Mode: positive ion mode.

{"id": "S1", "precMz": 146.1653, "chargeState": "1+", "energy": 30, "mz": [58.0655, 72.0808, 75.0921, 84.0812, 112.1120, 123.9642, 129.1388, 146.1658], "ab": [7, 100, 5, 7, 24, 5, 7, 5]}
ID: [M+H]+, C7H19N3, NCCCCNCCCN, spermidine [level 2]. Class: Organic nitrogen compounds / Organonitrogen compounds. RT = 12.3 min.
Peaks: 58.0655 C3H8N+ (loss of C4H12N2) | 72.0808 C4H10N+ (*CCCCN) | 75.0921 C3H11N2+ (loss of C4H9N) | 129.1388 C7H17N2+ (loss of NH3) | 146.1658 C7H20N3+ precursor

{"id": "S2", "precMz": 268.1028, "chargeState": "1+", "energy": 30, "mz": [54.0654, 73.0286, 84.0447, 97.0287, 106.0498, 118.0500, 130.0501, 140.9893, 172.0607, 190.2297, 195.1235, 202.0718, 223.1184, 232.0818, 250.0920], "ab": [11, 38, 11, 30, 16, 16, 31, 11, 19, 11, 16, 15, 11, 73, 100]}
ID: Likely formula C9H17NO8 ([M+H]+, ion C9H18NO8+). Confidence 0.98. RT = 12.4 min.
Peaks: 73.0286 C3H5O2+ | 84.0447 C4H6NO+ | 97.0287 C5H5O2+ | 106.0498 C3H8NO3+ | 118.0500 C4H8NO3+ | 130.0501 C5H8NO3+ | 172.0607 C7H10NO4+ (loss of C2H8O4) | 202.0718 C8H12NO5+ (loss of CH6O3) | 232.0818 C9H14NO6+ (loss of 2 H2O) | 250.0920 C9H16NO7+ (loss of H2O)

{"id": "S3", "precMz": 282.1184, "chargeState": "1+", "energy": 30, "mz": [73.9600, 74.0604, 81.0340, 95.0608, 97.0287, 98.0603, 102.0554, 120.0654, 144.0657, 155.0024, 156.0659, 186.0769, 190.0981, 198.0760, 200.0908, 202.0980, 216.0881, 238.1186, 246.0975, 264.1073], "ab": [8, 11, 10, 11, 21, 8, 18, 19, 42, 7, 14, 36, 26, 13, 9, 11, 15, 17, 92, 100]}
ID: Likely formula C10H19NO8 ([M+H]+, ion C10H20NO8+). Confidence 0.99. RT = 12.4 min.
Structure candidates for C10H19NO8 [M+H]+, most likely first: CC(O)C(NCC1(O)OCC(O)C(O)C1O)C(=O)O, p=0.13 | CC(O)C(NC(C=O)C(O)C(O)C(O)CO)C(=O)O (in silico), p=0.09 | CC(O)C(N)C(=O)OC(C=O)C(O)C(O)C(O)CO, p=0.07 | CC(OCC1OC(O)C(O)C(O)C1O)C(N)C(=O)O, p=0.05 | other, p=0.66
Peaks: 74.0604 C3H8NO+ | 81.0340 C5H5O+ | 97.0287 C5H5O2+ | 98.0603 C5H8NO+ | 102.0554 C4H8NO2+ | 120.0654 C4H10NO3+ | 144.0657 C6H10NO3+ | 156.0659 C7H10NO3+ | 186.0769 C8H12NO4+ (loss of C2H8O4) | 198.0760 C9H12NO4+ (loss of CH8O4) | 246.0975 C10H16NO6+ (loss of 2 H2O) | 264.1073 C10H18NO7+ (loss of H2O)

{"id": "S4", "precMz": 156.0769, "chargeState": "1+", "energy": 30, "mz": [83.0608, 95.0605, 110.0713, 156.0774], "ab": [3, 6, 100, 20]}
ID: C6H9N3O2, seen as [M+H]+; assigned to histidine, NC(Cc1c[nH]cn1)C(=O)O. Class: Carboxylic acids and derivatives. Confidence 0.90. RT = 12.4 min.
Structure candidates for C6H9N3O2 [M+H]+, most likely first: histidine, NC(Cc1c[nH]cn1)C(=O)O, p=0.90 | other, p=0.10
Peaks: 95.0605 C5H7N2+ (loss of CH3NO2) | 110.0713 C5H8N3+ histidine immonium | 156.0774 C6H10N3O2+ precursor

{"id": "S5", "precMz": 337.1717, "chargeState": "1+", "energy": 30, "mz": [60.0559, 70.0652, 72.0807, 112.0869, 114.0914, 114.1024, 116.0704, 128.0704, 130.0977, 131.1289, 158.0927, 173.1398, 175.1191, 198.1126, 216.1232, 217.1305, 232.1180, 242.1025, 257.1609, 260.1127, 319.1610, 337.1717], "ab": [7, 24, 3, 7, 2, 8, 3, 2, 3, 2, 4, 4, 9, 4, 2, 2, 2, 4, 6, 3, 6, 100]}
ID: Likely formula C12H24N4O7 ([M+H]+, ion C12H25N4O7+). Confidence 1.00. RT = 12.3 min.
Structure candidates for C12H24N4O7 [M+H]+, most likely first: N2-Fructopyranosylarginine, N=C(N)NCCCC(NCC1(O)OCC(O)C(O)C1O)C(=O)O, p=0.22 | NC(N)=NCCCC(NCC(=O)C(O)C(O)C(O)CO)C(=O)O, p=0.09 | NC(N)=NCCCC(NC1C(O)OC(CO)C(O)C1O)C(=O)O, p=0.05 | other, p=0.64
Peaks: 70.0652 C4H8N+ | 72.0807 C4H10N+ | 112.0869 C5H10N3+ | 114.1024 C5H12N3+ | 116.0704 C5H10NO2+ | 128.0704 C6H10NO2+ | 130.0977 C5H12N3O+ | 131.1289 C5H15N4+ | 158.0927 C6H12N3O2+ | 173.1398 C7H17N4O+ | 175.1191 C6H15N4O2+ | 198.1126 C10H16NO3+ | 216.1232 C10H18NO4+ | 217.1305 C8H17N4O3+ | 232.1180 C10H18NO5+ | 242.1025 C11H16NO5+ (loss of CH9N3O2) | 257.1609 C11H21N4O3+ (loss of CH4O4) | 260.1127 C11H18NO6+ (loss of CH7N3O) | 319.1610 C12H23N4O6+ (loss of H2O) | 337.1717 C12H25N4O7+ precursor

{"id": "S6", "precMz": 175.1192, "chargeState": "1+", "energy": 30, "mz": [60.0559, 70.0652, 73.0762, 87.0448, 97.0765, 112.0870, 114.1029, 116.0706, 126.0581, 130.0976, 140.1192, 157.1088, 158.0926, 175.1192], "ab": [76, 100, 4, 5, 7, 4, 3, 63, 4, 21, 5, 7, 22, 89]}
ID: [M+H]+, C6H14N4O2, C(CNC(=N)N)CC(N)C(=O)O, Arginine [level 2]. Belongs to Organic acids and derivatives / Carboxylic acids and derivatives. RT = 12.5 min.
Peaks: 70.0652 C4H8N+ | 112.0870 C5H10N3+ (loss of CH5NO2) | 114.1029 C5H12N3+ (loss of CH3NO2) | 116.0706 C5H10NO2+ (*CCCC(N)C(=O)O) | 130.0976 C5H12N3O+ (loss of CH3NO) | 157.1088 C6H13N4O+ (loss of H2O) | 158.0926 C6H12N3O2+ (loss of NH3) | 175.1192 C6H15N4O2+ precursor

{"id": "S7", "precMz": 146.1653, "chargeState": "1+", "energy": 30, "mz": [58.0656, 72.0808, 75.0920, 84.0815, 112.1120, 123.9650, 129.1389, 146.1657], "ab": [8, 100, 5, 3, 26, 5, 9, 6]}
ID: [M+H]+ of spermidine (C7H19N3); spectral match. NCCCCNCCCN. Compound class: Organic nitrogen compounds > Organonitrogen compounds. RT = 12.5 min.
Peaks: 58.0656 C3H8N+ (loss of C4H12N2) | 72.0808 C4H10N+ (*CCCCN) | 75.0920 C3H11N2+ (loss of C4H9N) | 129.1389 C7H17N2+ (loss of NH3) | 146.1657 C7H20N3+ precursor

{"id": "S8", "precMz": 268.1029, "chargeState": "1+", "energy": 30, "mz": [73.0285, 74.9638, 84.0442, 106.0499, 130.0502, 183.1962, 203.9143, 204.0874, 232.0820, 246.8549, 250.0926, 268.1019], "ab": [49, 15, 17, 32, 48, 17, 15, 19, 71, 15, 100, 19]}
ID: Likely formula C9H17NO8 ([M+H]+, ion C9H18NO8+). Confidence 0.94. RT = 12.5 min.
Peaks: 73.0285 C3H5O2+ | 84.0442 C4H6NO+ | 106.0499 C3H8NO3+ | 130.0502 C5H8NO3+ | 204.0874 C8H14NO5+ (loss of CH2O2 + H2O) | 232.0820 C9H14NO6+ (loss of 2 H2O) | 250.0926 C9H16NO7+ (loss of H2O) | 268.1019 C9H18NO8+ precursor

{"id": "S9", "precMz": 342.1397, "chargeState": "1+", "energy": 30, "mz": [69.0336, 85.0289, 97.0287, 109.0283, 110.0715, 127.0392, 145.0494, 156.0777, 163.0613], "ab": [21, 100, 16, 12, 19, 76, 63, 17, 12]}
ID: Likely formula C12H20O10 ([M+NH4]+, ion C12H24NO10+). Confidence 0.97. RT = 12.4 min.
Structure candidates for C12H20O10 [M+NH4]+, most likely first: bis-fructose 2',1:2,1'-dianhydride, OCC1OC2(COC3(CO2)OC(CO)C(O)C3O)C(O)C1O, p=0.11 | OCC1OC(O)C(O)C(O)C1OC1OC2COC(C2O)C1O, p=0.10 | OCC1OC2OCC3(OCC(O)C(O)C3O)OC2C(O)C1O, p=0.10 | OCC1OC2OC3C(OC(CO)C(O)C3O)OC2C(O)C1O, p=0.10 | OCC1OC2OCC3(OC(CO)C(O)C3O)OC2C(O)C1O, p=0.09 | other, p=0.50
Peaks: 69.0336 C4H5O+ | 85.0289 C4H5O2+ | 97.0287 C5H5O2+ | 109.0283 C6H5O2+ | 127.0392 C6H7O3+ | 145.0494 C6H9O4+

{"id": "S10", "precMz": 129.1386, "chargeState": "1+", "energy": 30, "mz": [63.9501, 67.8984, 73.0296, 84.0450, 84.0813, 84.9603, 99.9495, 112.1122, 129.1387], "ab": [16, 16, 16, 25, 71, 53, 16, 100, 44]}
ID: Ion formula C7H17N2+; adduct and structure open. May be an in-source fragment. Confidence 1.00. RT = 12.3 min.
Peaks: 84.0813 C5H10N+ (loss of C2H7N) | 112.1122 C7H14N+ (loss of NH3) | 129.1387 C7H17N2+ precursor

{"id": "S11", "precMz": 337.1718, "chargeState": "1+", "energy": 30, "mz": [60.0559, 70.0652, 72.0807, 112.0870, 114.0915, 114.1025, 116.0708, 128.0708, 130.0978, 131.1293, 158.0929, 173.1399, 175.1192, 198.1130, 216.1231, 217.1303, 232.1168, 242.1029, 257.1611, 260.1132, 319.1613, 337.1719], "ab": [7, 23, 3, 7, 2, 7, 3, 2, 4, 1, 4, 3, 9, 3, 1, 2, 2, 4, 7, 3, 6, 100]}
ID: Likely formula C12H24N4O7 ([M+H]+, ion C12H25N4O7+). Confidence 1.00. RT = 12.5 min.
Structure candidates for C12H24N4O7 [M+H]+, most likely first: N2-Fructopyranosylarginine, N=C(N)NCCCC(NCC1(O)OCC(O)C(O)C1O)C(=O)O, p=0.22 | NC(N)=NCCCC(NCC(=O)C(O)C(O)C(O)CO)C(=O)O, p=0.09 | NC(N)=NCCCC(NC1C(O)OC(CO)C(O)C1O)C(=O)O, p=0.05 | other, p=0.64
Peaks: 70.0652 C4H8N+ | 72.0807 C4H10N+ | 112.0870 C5H10N3+ | 114.1025 C5H12N3+ | 116.0708 C5H10NO2+ | 128.0708 C6H10NO2+ | 130.0978 C5H12N3O+ | 131.1293 C5H15N4+ | 158.0929 C6H12N3O2+ | 173.1399 C7H17N4O+ | 175.1192 C6H15N4O2+ | 198.1130 C10H16NO3+ | 216.1231 C10H18NO4+ | 217.1303 C8H17N4O3+ | 242.1029 C11H16NO5+ (loss of CH9N3O2) | 257.1611 C11H21N4O3+ (loss of CH4O4) | 260.1132 C11H18NO6+ (loss of CH7N3O) | 319.1613 C12H23N4O6+ (loss of H2O) | 337.1719 C12H25N4O7+ precursor

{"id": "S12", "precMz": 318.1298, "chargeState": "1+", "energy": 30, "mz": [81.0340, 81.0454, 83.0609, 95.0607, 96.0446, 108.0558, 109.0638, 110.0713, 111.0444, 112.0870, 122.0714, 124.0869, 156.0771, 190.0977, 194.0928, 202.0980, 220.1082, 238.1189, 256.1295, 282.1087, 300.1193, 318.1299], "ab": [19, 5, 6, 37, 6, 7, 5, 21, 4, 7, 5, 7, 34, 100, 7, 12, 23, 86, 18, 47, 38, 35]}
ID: Likely formula C12H19N3O7 ([M+H]+, ion C12H20N3O7+). Class: Carboxylic acids and derivatives. Confidence 0.99. RT = 12.4 min.
Structure candidates for C12H19N3O7 [M+H]+, most likely first: <small>D</small>-Fructose-<small>L</small>-histidine, O=C(O)C(Cc1cnc[nH]1)NCC(=O)C(O)C(O)C(O)CO, p=0.20 | N-(1-Deoxy-1-fructosyl)histidine, O=C(O)C(Cc1c[nH]cn1)NCC1(O)OC(CO)C(O)C1O, p=0.12 | O=C(O)C(Cc1cnc[nH]1)NCC1(O)OCC(O)C(O)C1O, p=0.05 | other, p=0.63
Peaks: 81.0340 C5H5O+ | 81.0454 C4H5N2+ | 83.0609 C4H7N2+ | 95.0607 C5H7N2+ | 96.0446 C5H6NO+ | 108.0558 C5H6N3+ | 110.0713 C5H8N3+ | 111.0444 C6H7O2+ | 112.0870 C5H10N3+ | 122.0714 C6H8N3+ | 124.0869 C6H10N3+ | 156.0771 C6H10N3O2+ | 190.0977 C10H12N3O+ | 194.0928 C9H12N3O2+ | 202.0980 C11H12N3O+ | 220.1082 C11H14N3O2+ (loss of CH6O5) | 238.1189 C11H16N3O3+ (loss of CH4O4) | 256.1295 C11H18N3O4+ (loss of CH2O3) | 282.1087 C12H16N3O5+ (loss of 2 H2O) | 300.1193 C12H18N3O6+ (loss of H2O) | 318.1299 C12H20N3O7+ precursor

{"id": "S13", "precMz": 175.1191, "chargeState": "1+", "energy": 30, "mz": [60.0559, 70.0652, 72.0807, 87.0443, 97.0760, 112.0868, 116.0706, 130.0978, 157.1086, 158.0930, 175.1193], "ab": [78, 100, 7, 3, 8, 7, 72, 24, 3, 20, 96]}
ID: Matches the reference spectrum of Arginine. Formula C6H14N4O2, ion [M+H]+, structure N(CCCC(N)C(=O)O)C(=N)N. Class: Organic acids and derivatives > Carboxylic acids and derivatives. RT = 12.3 min.
Peaks: 70.0652 C4H8N+ | 72.0807 C4H10N+ | 112.0868 C5H10N3+ (loss of CH5NO2) | 116.0706 C5H10NO2+ (*CCCC(N)C(=O)O) | 130.0978 C5H12N3O+ (loss of CH3NO) | 157.1086 C6H13N4O+ (loss of H2O) | 158.0930 C6H12N3O2+ (loss of NH3) | 175.1193 C6H15N4O2+ precursor

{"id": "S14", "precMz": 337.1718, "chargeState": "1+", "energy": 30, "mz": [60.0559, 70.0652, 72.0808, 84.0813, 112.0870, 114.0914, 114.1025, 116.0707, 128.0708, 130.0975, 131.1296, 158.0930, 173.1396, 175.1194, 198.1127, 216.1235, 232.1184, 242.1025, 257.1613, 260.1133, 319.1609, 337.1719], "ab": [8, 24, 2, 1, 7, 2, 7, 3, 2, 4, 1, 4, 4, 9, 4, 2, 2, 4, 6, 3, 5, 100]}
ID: Likely formula C12H24N4O7 ([M+H]+, ion C12H25N4O7+). Confidence 1.00. RT = 12.4 min.
Structure candidates for C12H24N4O7 [M+H]+, most likely first: N2-Fructopyranosylarginine, N=C(N)NCCCC(NCC1(O)OCC(O)C(O)C1O)C(=O)O, p=0.22 | NC(N)=NCCCC(NCC(=O)C(O)C(O)C(O)CO)C(=O)O, p=0.09 | NC(N)=NCCCC(NC1C(O)OC(CO)C(O)C1O)C(=O)O, p=0.05 | other, p=0.64
Peaks: 70.0652 C4H8N+ | 72.0808 C4H10N+ | 84.0813 C5H10N+ | 112.0870 C5H10N3+ | 114.0914 C6H12NO+ | 114.1025 C5H12N3+ | 116.0707 C5H10NO2+ | 128.0708 C6H10NO2+ | 130.0975 C5H12N3O+ | 131.1296 C5H15N4+ | 158.0930 C6H12N3O2+ | 173.1396 C7H17N4O+ | 175.1194 C6H15N4O2+ | 198.1127 C10H16NO3+ | 216.1235 C10H18NO4+ | 232.1184 C10H18NO5+ | 242.1025 C11H16NO5+ (loss of CH9N3O2) | 257.1613 C11H21N4O3+ (loss of CH4O4) | 260.1133 C11H18NO6+ (loss of CH7N3O) | 319.1609 C12H23N4O6+ (loss of H2O) | 337.1719 C12H25N4O7+ precursor

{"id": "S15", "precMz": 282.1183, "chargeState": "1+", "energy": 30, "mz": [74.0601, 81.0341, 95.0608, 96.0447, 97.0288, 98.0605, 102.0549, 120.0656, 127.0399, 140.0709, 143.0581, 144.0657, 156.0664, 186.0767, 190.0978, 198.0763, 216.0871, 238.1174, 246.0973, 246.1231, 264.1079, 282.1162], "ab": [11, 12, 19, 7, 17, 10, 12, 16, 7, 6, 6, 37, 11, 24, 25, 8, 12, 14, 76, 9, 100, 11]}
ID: Likely formula C10H19NO8 ([M+H]+, ion C10H20NO8+). Confidence 0.98. RT = 12.4 min.
Structure candidates for C10H19NO8 [M+H]+, most likely first: CC(O)C(NCC1(O)OCC(O)C(O)C1O)C(=O)O, p=0.13 | CC(O)C(NC(C=O)C(O)C(O)C(O)CO)C(=O)O (in silico), p=0.09 | CC(O)C(N)C(=O)OC(C=O)C(O)C(O)C(O)CO, p=0.07 | CC(OCC1OC(O)C(O)C(O)C1O)C(N)C(=O)O, p=0.05 | other, p=0.66
Peaks: 74.0601 C3H8NO+ | 81.0341 C5H5O+ | 96.0447 C5H6NO+ | 97.0288 C5H5O2+ | 98.0605 C5H8NO+ | 102.0549 C4H8NO2+ | 120.0656 C4H10NO3+ | 127.0399 C6H7O3+ | 140.0709 C7H10NO2+ | 144.0657 C6H10NO3+ | 156.0664 C7H10NO3+ | 186.0767 C8H12NO4+ (loss of C2H8O4) | 198.0763 C9H12NO4+ (loss of CH8O4) | 216.0871 C9H14NO5+ (loss of CH6O3) | 246.0973 C10H16NO6+ (loss of 2 H2O) | 264.1079 C10H18NO7+ (loss of H2O) | 282.1162 C10H20NO8+ precursor

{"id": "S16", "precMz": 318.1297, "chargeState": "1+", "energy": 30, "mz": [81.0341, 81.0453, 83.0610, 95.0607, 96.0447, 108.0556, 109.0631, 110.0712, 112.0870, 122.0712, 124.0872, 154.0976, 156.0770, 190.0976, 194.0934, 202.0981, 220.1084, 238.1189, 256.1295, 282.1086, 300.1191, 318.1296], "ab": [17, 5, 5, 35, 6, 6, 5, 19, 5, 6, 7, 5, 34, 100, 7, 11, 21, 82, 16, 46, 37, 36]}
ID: Likely formula C12H19N3O7 ([M+H]+, ion C12H20N3O7+). Class: Carboxylic acids and derivatives. Confidence 0.99. RT = 12.4 min.
Structure candidates for C12H19N3O7 [M+H]+, most likely first: <small>D</small>-Fructose-<small>L</small>-histidine, O=C(O)C(Cc1cnc[nH]1)NCC(=O)C(O)C(O)C(O)CO, p=0.20 | N-(1-Deoxy-1-fructosyl)histidine, O=C(O)C(Cc1c[nH]cn1)NCC1(O)OC(CO)C(O)C1O, p=0.12 | O=C(O)C(Cc1cnc[nH]1)NCC1(O)OCC(O)C(O)C1O, p=0.05 | other, p=0.63
Peaks: 81.0341 C5H5O+ | 81.0453 C4H5N2+ | 83.0610 C4H7N2+ | 95.0607 C5H7N2+ | 96.0447 C5H6NO+ | 108.0556 C5H6N3+ | 110.0712 C5H8N3+ | 112.0870 C5H10N3+ | 122.0712 C6H8N3+ | 124.0872 C6H10N3+ | 154.0976 C7H12N3O+ | 156.0770 C6H10N3O2+ | 190.0976 C10H12N3O+ | 194.0934 C9H12N3O2+ | 202.0981 C11H12N3O+ | 220.1084 C11H14N3O2+ (loss of CH6O5) | 238.1189 C11H16N3O3+ (loss of CH4O4) | 256.1295 C11H18N3O4+ (loss of CH2O3) | 282.1086 C12H16N3O5+ (loss of 2 H2O) | 300.1191 C12H18N3O6+ (loss of H2O) | 318.1296 C12H20N3O7+ precursor

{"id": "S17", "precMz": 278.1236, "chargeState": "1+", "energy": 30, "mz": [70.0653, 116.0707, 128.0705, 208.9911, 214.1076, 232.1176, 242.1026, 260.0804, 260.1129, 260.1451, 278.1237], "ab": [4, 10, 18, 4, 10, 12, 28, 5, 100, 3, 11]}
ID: Likely formula C11H19NO7 ([M+H]+, ion C11H20NO7+). Class: Carboxylic acids and derivatives. Confidence 0.99. RT = 12.3 min.
Structure candidates for C11H19NO7 [M+H]+, most likely first: N-(1-Deoxy-1-fructosyl)proline, O=C(O)C1CCCN1CC1(O)OC(CO)C(O)C1O, p=0.18 | O=C(O)C1CCCN1CC1(O)OCC(O)C(O)C1O, p=0.16 | O=C(OCC1OC(O)C(O)C(O)C1O)C1CCCN1, p=0.04 | O=CC(O)C(O)C(O)C(O)CN1CCCC1C(=O)O (in silico), p=0.04 | other, p=0.58
Peaks: 70.0653 C4H8N+ | 116.0707 C5H10NO2+ | 128.0705 C6H10NO2+ | 214.1076 C10H16NO4+ (loss of CH2O2 + H2O) | 232.1176 C10H18NO5+ (loss of CH2O2) | 242.1026 C11H16NO5+ (loss of 2 H2O) | 260.1129 C11H18NO6+ (loss of H2O) | 278.1237 C11H20NO7+ precursor

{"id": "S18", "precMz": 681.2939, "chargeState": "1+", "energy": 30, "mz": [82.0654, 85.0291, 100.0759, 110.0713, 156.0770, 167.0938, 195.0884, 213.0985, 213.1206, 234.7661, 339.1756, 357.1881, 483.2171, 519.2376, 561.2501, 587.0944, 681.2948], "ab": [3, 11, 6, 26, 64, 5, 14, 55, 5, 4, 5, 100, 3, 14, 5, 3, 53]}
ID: Precursor ion composition C23H49ClF3N4O13+; no structure assigned. RT = 12.4 min.
Peaks: 85.0291 C4H5O2+ | 100.0759 C5H10NO+ | 110.0713 C5H8N3+ | 156.0770 C6H10N3O2+ | 213.0985 C8H13N4O3+ | 681.2948 C23H49ClF3N4O13+ precursor

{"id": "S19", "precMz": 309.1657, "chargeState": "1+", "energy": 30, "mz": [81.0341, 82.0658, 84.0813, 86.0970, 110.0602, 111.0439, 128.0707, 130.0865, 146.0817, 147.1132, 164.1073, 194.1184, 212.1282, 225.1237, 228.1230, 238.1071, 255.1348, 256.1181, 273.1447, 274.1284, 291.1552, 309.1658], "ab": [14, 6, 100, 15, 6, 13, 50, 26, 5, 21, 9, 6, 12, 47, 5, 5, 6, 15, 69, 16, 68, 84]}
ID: [M+H]+ of C12H24N2O7. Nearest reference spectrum fructosyl-lysine, C(=O)(O)C(N)CCCCNCC(=O)C(O)C(O)C(O)CO; the fit is partial, so an isomer is as likely. Belongs to Organic acids and derivatives > Carboxylic acids and derivatives. RT = 12.4 min.
Peaks: 81.0341 C5H5O+ | 82.0658 C5H8N+ | 84.0813 C5H10N+ | 86.0970 C5H12N+ | 110.0602 C6H8NO+ | 111.0439 C6H7O2+ | 128.0707 C6H10NO2+ | 130.0865 C6H12NO2+ | 146.0817 C6H12NO3+ | 147.1132 C6H15N2O2+ | 164.1073 C10H14NO+ | 194.1184 C11H16NO2+ | 212.1282 C11H18NO3+ (loss of CH7NO4) | 225.1237 C11H17N2O3+ (loss of CH8O4) | 255.1348 C12H19N2O4+ (loss of 3 H2O) | 256.1181 C12H18NO5+ (loss of 2 H2O + NH3) | 273.1447 C12H21N2O5+ (loss of 2 H2O) | 291.1552 C12H23N2O6+ (loss of H2O) | 309.1658 C12H25N2O7+ precursor

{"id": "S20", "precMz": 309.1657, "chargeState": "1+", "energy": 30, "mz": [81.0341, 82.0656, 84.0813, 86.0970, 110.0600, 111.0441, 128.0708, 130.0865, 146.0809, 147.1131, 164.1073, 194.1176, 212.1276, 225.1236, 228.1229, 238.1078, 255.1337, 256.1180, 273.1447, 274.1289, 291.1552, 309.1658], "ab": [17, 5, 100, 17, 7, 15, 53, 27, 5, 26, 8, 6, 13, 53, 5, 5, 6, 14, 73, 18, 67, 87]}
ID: Formula C12H24N2O7, ion [M+H]+. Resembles fructosyl-lysine (NC(CCCCNCC(=O)C(O)C(O)C(O)CO)C(=O)O) but not peak for peak; possibly an isomer. (Organic acids and derivatives / Carboxylic acids and derivatives). RT = 12.4 min.
Peaks: 81.0341 C5H5O+ | 82.0656 C5H8N+ | 84.0813 C5H10N+ | 86.0970 C5H12N+ | 110.0600 C6H8NO+ | 111.0441 C6H7O2+ | 128.0708 C6H10NO2+ | 130.0865 C6H12NO2+ | 146.0809 C6H12NO3+ | 147.1131 C6H15N2O2+ | 164.1073 C10H14NO+ | 194.1176 C11H16NO2+ | 212.1276 C11H18NO3+ (loss of CH7NO4) | 225.1236 C11H17N2O3+ (loss of CH8O4) | 255.1337 C12H19N2O4+ (loss of 3 H2O) | 256.1180 C12H18NO5+ (loss of 2 H2O + NH3) | 273.1447 C12H21N2O5+ (loss of 2 H2O) | 291.1552 C12H23N2O6+ (loss of H2O) | 309.1658 C12H25N2O7+ precursor

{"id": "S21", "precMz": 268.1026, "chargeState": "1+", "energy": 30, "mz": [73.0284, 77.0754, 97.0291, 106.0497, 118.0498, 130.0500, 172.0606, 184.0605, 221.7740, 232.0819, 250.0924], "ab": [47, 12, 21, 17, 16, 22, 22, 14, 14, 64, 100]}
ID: Likely formula C9H17NO8 ([M+H]+, ion C9H18NO8+). Confidence 0.98. RT = 12.3 min.
Peaks: 73.0284 C3H5O2+ | 97.0291 C5H5O2+ | 106.0497 C3H8NO3+ | 118.0498 C4H8NO3+ | 130.0500 C5H8NO3+ | 172.0606 C7H10NO4+ (loss of C2H8O4) | 184.0605 C8H10NO4+ (loss of CH8O4) | 232.0819 C9H14NO6+ (loss of 2 H2O) | 250.0924 C9H16NO7+ (loss of H2O)

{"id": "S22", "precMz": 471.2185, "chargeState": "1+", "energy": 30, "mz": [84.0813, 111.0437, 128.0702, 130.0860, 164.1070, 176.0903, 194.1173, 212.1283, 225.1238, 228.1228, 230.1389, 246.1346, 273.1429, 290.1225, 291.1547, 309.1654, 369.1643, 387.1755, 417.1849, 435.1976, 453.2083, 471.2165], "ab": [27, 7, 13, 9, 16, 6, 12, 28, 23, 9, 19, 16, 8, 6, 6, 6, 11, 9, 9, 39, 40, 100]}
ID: Ion formula C18H35N2O12+; adduct and structure open. Confidence 0.92. RT = 12.3 min.
Peaks: 84.0813 C5H10N+ | 111.0437 C6H7O2+ | 128.0702 C6H10NO2+ | 130.0860 C6H12NO2+ | 164.1070 C10H14NO+ | 194.1173 C11H16NO2+ | 212.1283 C11H18NO3+ | 225.1238 C11H17N2O3+ | 228.1228 C11H18NO4+ | 230.1389 C11H20NO4+ | 246.1346 C11H20NO5+ | 291.1547 C12H23N2O6+ | 309.1654 C12H25N2O7+ | 387.1755 C17H27N2O8+ (loss of CH8O4) | 435.1976 C18H31N2O10+ (loss of 2 H2O) | 453.2083 C18H33N2O11+ (loss of H2O) | 471.2165 C18H35N2O12+ precursor

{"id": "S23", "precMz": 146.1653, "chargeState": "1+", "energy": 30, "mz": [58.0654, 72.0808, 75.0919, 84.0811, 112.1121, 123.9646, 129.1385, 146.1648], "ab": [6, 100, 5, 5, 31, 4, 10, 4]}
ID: Neutral formula C7H19N3 ([M+H]+); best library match spermidine, SMILES NCCCCNCCCN. (Organonitrogen compounds). RT = 12.4 min.
Peaks: 58.0654 C3H8N+ (loss of C4H12N2) | 72.0808 C4H10N+ (*CCCCN) | 75.0919 C3H11N2+ (loss of C4H9N) | 129.1385 C7H17N2+ (loss of NH3) | 146.1648 C7H20N3+ precursor

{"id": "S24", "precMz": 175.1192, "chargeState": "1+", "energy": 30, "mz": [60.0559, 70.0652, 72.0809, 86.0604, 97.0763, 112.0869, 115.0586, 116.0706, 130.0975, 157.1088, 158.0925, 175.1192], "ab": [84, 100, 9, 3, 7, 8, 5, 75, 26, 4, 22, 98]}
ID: [M+H]+, C6H14N4O2, N=C(N)NCCCC(N)C(=O)O, Arginine [level 2]. (Carboxylic acids and derivatives). RT = 12.4 min.
Peaks: 70.0652 C4H8N+ | 72.0809 C4H10N+ | 112.0869 C5H10N3+ (loss of CH5NO2) | 116.0706 C5H10NO2+ (*CCCC(N)C(=O)O) | 130.0975 C5H12N3O+ (loss of CH3NO) | 157.1088 C6H13N4O+ (loss of H2O) | 158.0925 C6H12N3O2+ (loss of NH3) | 175.1192 C6H15N4O2+ precursor

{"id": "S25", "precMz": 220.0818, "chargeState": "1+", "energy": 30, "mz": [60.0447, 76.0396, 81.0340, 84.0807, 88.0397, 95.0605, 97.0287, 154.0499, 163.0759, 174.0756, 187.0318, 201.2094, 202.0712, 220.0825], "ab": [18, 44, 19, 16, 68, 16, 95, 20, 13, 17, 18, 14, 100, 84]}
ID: Ion formula C8H14NO6+; adduct and structure open. Class: Carboxylic acids and derivatives. Confidence 1.00. RT = 12.4 min.
Peaks: 60.0447 C2H6NO+ | 76.0396 C2H6NO2+ | 81.0340 C5H5O+ | 84.0807 C5H10N+ | 88.0397 C3H6NO2+ | 97.0287 C5H5O2+ | 154.0499 C7H8NO3+ (loss of CH6O3) | 174.0756 C7H12NO4+ (loss of CH2O2) | 202.0712 C8H12NO5+ (loss of H2O) | 220.0825 C8H14NO6+ precursor

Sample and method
Instrument: Thermo Q Exactive HF hybrid Orbitrap
Run details: run type: pooled QC; chromatography: HILIC; XBridge BEH Amide (100 x 2.1mm,2.5um); material: Feces
Data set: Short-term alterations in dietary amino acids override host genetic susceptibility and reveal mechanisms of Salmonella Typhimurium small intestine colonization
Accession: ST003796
